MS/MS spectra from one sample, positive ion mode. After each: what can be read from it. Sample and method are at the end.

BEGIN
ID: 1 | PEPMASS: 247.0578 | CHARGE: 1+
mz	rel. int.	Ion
58.0714	4
98.9843	100	H4O4P+
173.0210	49	C3H10O6P+ loss of C3H6O2
182.8772	4
210.1053	4
247.0571	16	C6H16O8P+ precursor
END
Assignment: C6H16O8P+; most likely C6H15O8P as [M+H]+. No structure assigned. Retention 85 s.
Structure candidates for C6H15O8P [M+H]+, most likely first: glycero-3-phospho-(1'-glycerol), O=P(O)(OCC(O)CO)OCC(O)CO 0.45 | bis(1,3-dihydroxypropan-2-yl) hydrogen phosphate, O=P(O)(OC(CO)CO)OC(CO)CO 0.14 | O=P(O)(OCC(O)CO)OC(CO)CO 0.10 | not listed 0.31

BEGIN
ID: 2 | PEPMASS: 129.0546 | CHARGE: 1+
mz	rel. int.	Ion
55.0183	5	C3H3O+ loss of C3H6O2
55.0547	40	C4H7+ loss of C2H2O3
55.9348	57
56.0499	5
56.9653	2
57.0340	20	C3H5O+ loss of C3H4O2
65.0388	3
67.0545	5	C5H7+ loss of CH2O3
68.9973	22	C3HO2+ loss of C3H8O
69.0337	66	C4H5O+ loss of C2H4O2
70.0655	2
71.0494	4	C4H7O+ loss of C2H2O2
83.0493	100	C5H7O+ loss of CH2O2
84.0446	54
84.0813	3
85.0286	65	C4H5O2+ loss of C2H4O
87.0077	3
87.0441	4	C4H7O2+ loss of C2H2O
88.9682	2
99.0446	3
101.0597	10	C5H9O2+ loss of CO
106.0281	3
111.0443	56	C6H7O2+ loss of H2O
111.0918	2
129.0547	9	C6H9O3+ precursor
END
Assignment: Composition C6H9O3+; not identified further. Possibly formed in the source. Retention 90 s.

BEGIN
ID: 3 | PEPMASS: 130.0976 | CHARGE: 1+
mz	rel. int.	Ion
56.9652	1
60.0560	4
70.0653	100	C4H8N+ loss of CH4N2O
71.0493	8	C4H7O+ loss of CH5N3
84.0446	3
84.0809	22
97.0078	1
98.0714	1
112.0871	15	C5H10N3+ loss of H2O
130.0977	10	C5H12N3O+ precursor
END
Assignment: C5H12N3O+; most likely C5H11N3O as [M+H]+. No structure assigned. Retention 92 s.
Structure candidates for C5H11N3O [M+H]+, most likely first: 4-guanidinobutanal, N=C(N)NCCCC=O 0.30 | 2-hydroxypyrrolidine-1-carboximidamide, N=C(N)N1CCCC1O 0.15 | not listed 0.55

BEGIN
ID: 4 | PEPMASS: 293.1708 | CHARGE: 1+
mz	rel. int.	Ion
70.0657	5	C4H8N+
72.0444	21	C3H6NO+
87.9441	4
114.0916	100	C6H12NO+
208.0732	5
209.1289	30	C11H17N2O2+ loss of CH8O4
246.9891	8
257.1500	53	C12H21N2O4+ loss of 2 H2O
275.1609	27	C12H23N2O5+ loss of H2O
293.1703	77	C12H25N2O6+ precursor
END
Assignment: C12H25N2O6+; most likely C12H24N2O6 as [M+H]+. No structure assigned. Retention 93 s.

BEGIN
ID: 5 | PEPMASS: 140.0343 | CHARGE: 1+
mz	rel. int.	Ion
54.9475	2
80.9453	7
94.0288	2
111.9685	2
112.0395	100	C5H6NO2+ loss of CO
116.9659	13
129.1511	2
140.0344	94	C6H6NO3+ precursor
END
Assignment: C6H6NO3+; most likely C6H5NO3 as [M+H]+. No structure assigned. Retention 149 s.
Structure candidates for C6H5NO3 [M+H]+, most likely first: 6-oxo-1H-pyridine-2-carboxylic acid, O=C(O)c1cccc(=O)[nH]1 0.06 | 5-Hydroxypicolinic acid, O=C(O)c1ccc(O)cn1 0.04 | not listed 0.90

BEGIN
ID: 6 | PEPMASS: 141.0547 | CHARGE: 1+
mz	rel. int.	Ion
55.0183	1
58.9609	4
58.9982	2
63.9511	1
67.0543	1
67.9350	1
70.0652	3
71.0130	2	C3H3O2+ loss of C4H6O
72.0809	1
77.0083	1
82.0139	4
95.0855	1
96.0808	1
97.0284	1
98.0965	1
100.0245	34
104.0314	1
117.9662	1
118.0350	14
126.0313	49	C6H6O3+•
141.0548	100	C7H9O3+ precursor
END
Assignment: Composition C7H9O3+; not identified further. Likely class: Pyrans. Retention 386 s.

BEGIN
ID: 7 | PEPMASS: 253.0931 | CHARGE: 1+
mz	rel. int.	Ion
69.0450	3	C3H5N2+
77.0895	2
92.9068	2
107.9235	2
122.0715	6	C6H8N3+
128.8746	2
150.0663	30	C7H8N3O+
207.0877	54	C9H11N4O2+ loss of CH2O2
253.0932	100	C10H13N4O4+ precursor
END
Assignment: C10H13N4O4+; most likely C10H12N4O4 as [M+H]+. No structure assigned. Likely class: Imidazopyrimidines. Retention 400 s.
Structure candidates for C10H12N4O4 [M+H]+, most likely first: 2-(1,3,7-trimethyl-2,6-dioxopurin-8-yl)acetic acid, Cn1c(=O)c2c(nc(CC(=O)O)n2C)n(C)c1=O 0.19 | CC(C(=O)O)c1nc2c([nH]1)c(=O)n(C)c(=O)n2C (in silico) 0.10 | 2-(1,3,9-trimethyl-2,6-dioxopurin-8-yl)acetic acid, Cn1c(=O)c2nc(CC(=O)O)n(C)c2n(C)c1=O 0.04 | not listed 0.67

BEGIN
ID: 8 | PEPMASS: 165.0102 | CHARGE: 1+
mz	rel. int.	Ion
75.0238	4
101.0251	5
102.0466	21	C8H6+•
129.0450	7
137.0155	100	C8H6Cl+ loss of CO
138.1665	4
141.8368	4
141.9792	19
142.0248	7
END
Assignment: Composition C9H6ClO+; not identified further. Retention 401 s.

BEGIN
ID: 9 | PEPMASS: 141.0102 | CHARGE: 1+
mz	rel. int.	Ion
51.0235	3
53.0391	22	C4H5+ loss of C3HClO
75.0711	2
77.0387	21	C6H5+ loss of CHClO
82.0136	3
87.0176	2
95.0493	70
100.0246	9
105.0449	60
113.0154	100	C6H6Cl+ loss of CO
141.0103	59	C7H6ClO+ precursor
END
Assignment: C7H6ClO+; most likely C7H5ClO as [M+H]+. No structure assigned. Retention 404 s.
Structure candidates for C7H5ClO [M+H]+, most likely first: 4-Chlorobenzaldehyde, O=Cc1ccc(Cl)cc1 0.24 | 2-Chlorobenzaldehyde, O=Cc1ccccc1Cl 0.13 | 3-chlorobenzaldehyde, O=Cc1cccc(Cl)c1 0.10 | not listed 0.53

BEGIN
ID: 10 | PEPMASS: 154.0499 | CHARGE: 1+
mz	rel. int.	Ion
58.9608	2
71.9521	4
84.9599	2
94.0291	3
112.0395	82	C5H6NO2+ loss of C2H2O
118.0652	2
119.0732	4
122.0241	2
130.9822	3
140.0344	100	C6H6NO3+ loss of CH2
154.0509	10	C7H8NO3+ precursor
END
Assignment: C7H8NO3+; most likely C7H7NO3 as [M+H]+. No structure assigned. Likely class: Pyridines and derivatives. Retention 425 s.
Structure candidates for C7H7NO3 [M+H]+, most likely first: methyl 3-hydroxypyridine-2-carboxylate, COC(=O)c1ncccc1O 0.09 | methyl 5-hydroxypyridine-2-carboxylate, COC(=O)c1ccc(O)cn1 0.03 | not listed 0.88

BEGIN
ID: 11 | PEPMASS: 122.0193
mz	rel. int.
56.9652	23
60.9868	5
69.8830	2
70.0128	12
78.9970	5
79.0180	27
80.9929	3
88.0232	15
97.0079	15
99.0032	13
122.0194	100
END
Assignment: No annotation. Retention 466 s.

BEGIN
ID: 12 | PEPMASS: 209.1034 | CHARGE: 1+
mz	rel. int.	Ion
51.9930	1
55.9339	1
83.0604	11	C4H7N2+
84.9598	11
105.8593	1
107.0345	1
124.0874	14	C6H10N3+ loss of C3H3NO2
125.0967	1
143.9978	2
145.0000	2
152.0821	35	C7H10N3O+ loss of C2H3NO
209.1036	100	C9H13N4O2+ precursor
END
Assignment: C9H13N4O2+; most likely C9H12N4O2 as [M+H]+. No structure assigned. Retention 485 s.
Structure candidates for C9H12N4O2 [M+H]+, most likely first: 8-methylcaffeine, Cc1nc2c(c(=O)n(C)c(=O)n2C)n1C 0.45 | not listed 0.55

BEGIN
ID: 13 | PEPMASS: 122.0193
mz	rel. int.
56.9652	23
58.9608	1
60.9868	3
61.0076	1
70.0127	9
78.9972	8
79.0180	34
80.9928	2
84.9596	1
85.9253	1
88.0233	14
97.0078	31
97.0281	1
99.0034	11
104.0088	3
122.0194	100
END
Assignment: No annotation. Retention 509 s.

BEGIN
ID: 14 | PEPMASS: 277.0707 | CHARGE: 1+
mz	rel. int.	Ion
84.9599	30
108.1028	5
139.0392	100	C7H7O3+
163.0400	5	C9H7O3+
212.9462	10
230.1386	5
230.9558	7
231.0652	6	C13H11O4+ loss of CH2O2
277.0706	39	C14H13O6+ precursor
END
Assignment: Composition C14H13O6+; not identified further. Likely class: Benzopyrans. Retention 786 s.

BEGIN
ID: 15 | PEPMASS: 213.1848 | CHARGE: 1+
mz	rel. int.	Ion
55.0547	6	C4H7+
67.0543	2
69.0700	11	C5H9+
71.0495	2
74.0660	1
79.0542	5	C6H7+
81.0701	10	C6H9+
83.0855	5	C6H11+
85.0648	2
91.0543	2
93.0700	3
95.0857	23	C7H11+
97.1013	3
99.0806	25	C6H11O+
106.9041	1
107.0856	20	C8H11+
109.1013	6	C8H13+
111.0806	9	C7H11O+
121.1013	34
125.0962	3
135.1171	5	C10H15+ loss of C3H10O2
137.1325	3
149.1331	1
155.1432	1
177.1640	100	C13H21+ loss of 2 H2O
195.1747	22	C13H23O+ loss of H2O
213.1852	32	C13H25O2+ precursor
END
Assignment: C13H25O2+; most likely C13H24O2 as [M+H]+. No structure assigned. Retention 948 s.

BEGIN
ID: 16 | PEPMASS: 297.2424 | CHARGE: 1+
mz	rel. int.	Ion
55.0178	5	C3H3O+
56.9513	5
56.9956	6
67.0544	11	C5H7+
69.0701	11	C5H9+
79.0545	8	C6H7+
81.0700	14	C6H9+
95.0857	25	C7H11+
211.0976	6
242.1921	7
261.2213	14	C18H29O+ loss of 2 H2O
264.8576	6
279.2322	100	C18H31O2+ loss of H2O
287.3572	7
297.2437	11	C18H33O3+ precursor
END
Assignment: Composition C18H33O3+; not identified further. Retention 974 s.

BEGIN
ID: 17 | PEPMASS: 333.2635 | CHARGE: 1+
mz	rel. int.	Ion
55.0183	2
55.0548	10	C4H7+
67.0545	33	C5H7+
69.0701	16	C5H9+
79.0546	11	C6H7+
81.0701	32	C6H9+
83.0857	3
91.0544	7	C7H7+
93.0700	9	C7H9+
95.0857	28	C7H11+
97.0648	2
97.1009	2
105.0698	2
107.0857	6	C8H11+
109.1013	12	C8H13+
119.0855	2
121.1011	5	C9H13+
123.1171	3
135.1166	3
137.1324	2
161.1337	2
243.2114	6	C18H27+ loss of H10O5
261.2215	18	C18H29O+ loss of H8O4
273.1622	1
279.2323	100	C18H31O2+ loss of 3 H2O
297.2426	29	C18H33O3+ loss of 2 H2O
303.1754	2
315.1745	2
END
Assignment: C18H37O5+; most likely C18H36O5 as [M+H]+. No structure assigned. Retention 974 s.

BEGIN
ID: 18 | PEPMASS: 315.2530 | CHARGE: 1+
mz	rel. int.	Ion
50.0411	5
55.0546	9	C4H7+
67.0546	14	C5H7+
69.0701	9	C5H9+
79.0545	15	C6H7+
81.0701	16	C6H9+
93.0699	9	C7H9+
95.0856	16	C7H11+
99.1079	7
160.1109	7
165.0656	9
261.2224	12	C18H29O+ loss of 3 H2O
279.2324	100	C18H31O2+ loss of 2 H2O
297.2424	41	C18H33O3+ loss of H2O
END
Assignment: Composition C18H35O4+; not identified further. Retention 975 s.

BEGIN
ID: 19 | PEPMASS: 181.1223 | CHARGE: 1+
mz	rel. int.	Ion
55.0546	3	C4H7+
57.0702	2	C4H9+
57.9352	3
59.0496	2	C3H7O+
67.0544	1	C5H7+
69.0701	2	C5H9+
79.0544	4	C6H7+
81.0701	5	C6H9+
91.0543	3	C7H7+ loss of C4H10O2
93.0701	11	C7H9+ loss of C4H8O2
95.0857	10	C7H11+ loss of C4H6O2
97.0651	2	C6H9O+ loss of C5H8O
105.0699	3	C8H9+ loss of C3H8O2
107.0857	17	C8H11+ loss of C3H6O2
111.0443	4	C6H7O2+ loss of C5H10
116.9721	11
119.0855	3	C9H11+ loss of C2H6O2
121.0648	3	C8H9O+ loss of C3H8O
121.1014	9	C9H13+ loss of C2H4O2
123.0806	2	C8H11O+ loss of C3H6O
125.0596	3	C7H9O2+ loss of C4H8
135.0805	1
135.1169	20	C10H15+ loss of CH2O2
139.0755	3	C8H11O2+ loss of C3H6
139.9879	5
145.1013	6	C11H13+ loss of 2 H2O
163.1118	14	C11H15O+ loss of H2O
181.1225	100	C11H17O2+ precursor
END
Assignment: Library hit: Dihydroactinidiolide; C11H16O2; [M+H]+; CC1(C)CCCC2(C)OC(=O)C=C12. A positional isomer or stereoisomer could give the same spectrum. Retention 1012 s.

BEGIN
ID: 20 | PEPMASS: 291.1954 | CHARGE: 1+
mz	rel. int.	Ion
55.0547	23	C4H7+
57.0339	17
67.0544	19	C5H7+
69.0702	5	C5H9+
79.0543	22	C6H7+
81.0700	20	C6H9+
91.0545	37	C7H7+
93.0698	6	C7H9+
95.0492	5	C6H7O+
95.0858	5	C7H11+
105.0701	8	C8H9+
107.0494	5	C7H7O+
107.0854	6	C8H11+
109.0651	5	C7H9O+
117.0699	18	C9H9+
119.0854	25	C9H11+
129.0701	7	C10H9+
131.0855	18	C10H11+
135.0804	6	C9H11O+
145.1014	15	C11H13+
147.0805	15	C10H11O+
157.1006	5	C12H13+
159.1172	6	C12H15+
161.0962	5	C11H13O+
189.1119	7
255.1749	15	C18H23O+ loss of 2 H2O
273.1851	92	C18H25O2+ loss of H2O
291.1970	100	C18H27O3+ precursor
END
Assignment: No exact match. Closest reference: Prostaglandin A1, CCCCCC(O)C=CC1C=CC(=O)C1CCCCCCC(=O)O ([M+H-H2O]+ 319.2268), shifted by -28.0313 (-C2H4). That gives C18H27O3+. The scaffold is a hypothesis. Retention 1014 s.

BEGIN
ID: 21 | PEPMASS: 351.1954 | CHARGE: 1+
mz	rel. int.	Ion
55.0546	6	C4H7+
67.0546	18	C5H7+
79.0544	10	C6H7+
81.0700	17	C6H9+
91.0544	20	C7H7+
93.0702	8	C7H9+
95.0856	24	C7H11+
105.0701	6	C8H9+
107.0852	6	C8H11+
109.1012	5	C8H13+
119.0857	22	C9H11+
128.0623	6	C10H8+•
129.0699	6	C10H9+
131.0859	17	C10H11+
141.0701	53	C11H9+
145.1014	19	C11H13+
157.1014	5	C12H13+
159.0811	18	C11H11O+
161.0964	44	C11H13O+
261.2193	6
270.7563	4
279.2314	25
289.1646	5
303.1750	5	C22H23O+ loss of CH4O2
310.2350	25
315.2082	6
333.1832	19
351.1960	100	C23H27O3+ precursor
END
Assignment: Composition C23H27O3+; not identified further. Retention 1028 s.

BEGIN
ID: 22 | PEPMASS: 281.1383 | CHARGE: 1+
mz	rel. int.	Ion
55.0548	3
57.0339	10	C3H5O+
61.0287	6	C2H5O2+
69.0337	48	C4H5O+
81.0335	5	C5H5O+
83.0492	11	C5H7O+
83.0542	2
85.0289	8	C4H5O2+
85.9768	2
91.0390	6	C3H7O3+
91.0541	5	C7H7+
105.0702	3
107.0855	50	C8H11+
111.0441	5	C6H7O2+
119.0853	6	C9H11+
129.0546	13	C6H9O3+
135.0806	100	C9H11O+
147.0652	14	C6H11O4+
150.0294	3
163.9284	2
210.7890	3
END
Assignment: Composition C15H21O5+; not identified further. Retention 1048 s.
Structure candidates for C15H22O6 [M+H-H2O]+, most likely first: Cc1ccc(C2OC(CO)C(O)C(C(O)CO)O2)cc1C 0.27 | Cc1ccc(C2OCC(O)C(C(O)C(O)CO)O2)cc1C 0.09 | Cc1ccc(C2OCC(O)C(C(O)C(O)CO)O2)c(C)c1 0.07 | not listed 0.57

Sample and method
Species: Camellia sinensis
Acquired on: Thermo Q-Exactive Focus
This injection: material: dark tea leaves; factory: Sichuan Ya 'an Tea Factory Co. Ltd; time: 1 years storage; treatment: Jin-jian tea
Title: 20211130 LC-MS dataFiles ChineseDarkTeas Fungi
